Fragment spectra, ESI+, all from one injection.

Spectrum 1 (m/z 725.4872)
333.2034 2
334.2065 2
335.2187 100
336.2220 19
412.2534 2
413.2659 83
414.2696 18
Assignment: No confident match or formula. It comes off at 285 s.

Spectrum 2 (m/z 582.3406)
70.0654 3
81.0701 3
127.0865 4
146.0600 100 C9H8NO+
147.0634 10
155.0811 3
162.0550 3
174.0550 56 C10H8NO2+
175.0583 6
192.0654 86 C10H10NO3+
193.0690 9
355.2630 3
Assignment: C34H48NO7+; most likely C34H47NO7 as [M+H]+. No structure assigned. Class: Steroids and steroid derivatives. It comes off at 286 s.
Ranked candidates for C34H47NO7 [M+H]+: 17% CC(CCC(=O)O)C1CCC2C3C(O)CC4CC(OC(=O)CC5C(=O)Nc6ccccc65)CCC4(C)C3CC(O)C12C (in silico); 83% other

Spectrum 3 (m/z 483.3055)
81.0700 2 C6H9+
83.0854 1 C6H11+
95.0856 2 C7H11+
140.0682 3
203.0526 3
209.1149 11 C10H18NaO3+
228.0484 3
333.2391 4 C19H34NaO3+
341.1314 5
443.1900 2
461.1982 6
465.2970 5 C28H42NaO4+ loss of H2O
466.2993 2
483.3067 100 C28H44NaO5+ (precursor)
Assignment: C28H44NaO5+; most likely C28H44O5 as [M+Na]+. No structure assigned. Class: Prenol lipids. It comes off at 286 s.

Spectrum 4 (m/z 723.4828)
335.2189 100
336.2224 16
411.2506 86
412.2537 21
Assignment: No confident match or formula. It comes off at 288 s.

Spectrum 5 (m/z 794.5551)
70.0655 3
145.1010 2
147.1168 14 C11H15+
307.2407 3
325.2522 47 C23H33O+
326.2564 12
335.2369 3
353.2466 13 C24H33O2+
354.2494 3
371.2582 100 C24H35O3+
372.2615 24
389.2682 73 C24H37O4+
390.2725 18
406.2953 12 C24H40NO4+
Assignment: The ion is C48H76NO8+. This ion alone may not settle the call. It comes off at 288 s.

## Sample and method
Organism or sample type: Mus musculus
Acquired on: Q Exactive
Material: feces
Strain: C57BL/6N
Method: C18 UHPLC, Q Exactive, positive mode
Project: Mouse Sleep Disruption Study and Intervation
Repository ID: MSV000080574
